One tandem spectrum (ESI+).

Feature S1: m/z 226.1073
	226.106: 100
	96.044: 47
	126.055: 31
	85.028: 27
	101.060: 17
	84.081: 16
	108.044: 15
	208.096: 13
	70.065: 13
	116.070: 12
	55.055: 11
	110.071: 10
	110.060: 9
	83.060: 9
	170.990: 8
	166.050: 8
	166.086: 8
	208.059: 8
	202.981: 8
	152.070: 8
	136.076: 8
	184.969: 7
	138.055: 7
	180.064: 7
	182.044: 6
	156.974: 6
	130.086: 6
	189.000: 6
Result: Ion formula C11H16NO4+; adduct and structure open. Confidence 1.00. It comes off at 0.3 min.
Peak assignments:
m/z 55.055 C4H7+ loss of C7H9NO4
m/z 70.065 C4H8N+ loss of C7H8O4
m/z 84.081 C5H10N+ loss of C6H6O4
m/z 85.028 C4H5O2+ loss of C7H11NO2
m/z 96.044 C5H6NO+ loss of C6H10O3
m/z 101.060 C5H9O2+ loss of C6H7NO2
m/z 108.044 C6H6NO+ loss of C5H10O3
m/z 110.060 C6H8NO+ loss of C5H8O3
m/z 116.070 C5H10NO2+ loss of C6H6O2
m/z 126.055 C6H8NO2+ loss of C5H8O2
m/z 130.086 C6H12NO2+ loss of C5H4O2
m/z 136.076 C8H10NO+ loss of C3H6O3
m/z 138.055 C7H8NO2+ loss of C4H8O2
m/z 152.070 C8H10NO2+ loss of C3H6O2
m/z 166.050 C8H8NO3+ loss of C3H8O
m/z 166.086 C9H12NO2+ loss of C2H4O2
m/z 182.044 C8H8NO4+ loss of C3H8
m/z 226.106 C11H16NO4+ (precursor)

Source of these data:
Organism: Mus musculus
Instrument: Q Exactive
Study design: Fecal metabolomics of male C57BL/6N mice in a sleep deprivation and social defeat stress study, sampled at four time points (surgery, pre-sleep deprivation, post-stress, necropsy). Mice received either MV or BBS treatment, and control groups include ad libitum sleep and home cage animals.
Treatment: BBS (control)
Extract: methanol-water (1:1)
Method: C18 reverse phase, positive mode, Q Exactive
Material: stool
Strain: C57BL/6N
Sleep: ad libitum
Time: surgery
Latitude and longitude as deposited: 42.06 N, 87.67 W
Study: ONR Primary - Stool
Accession: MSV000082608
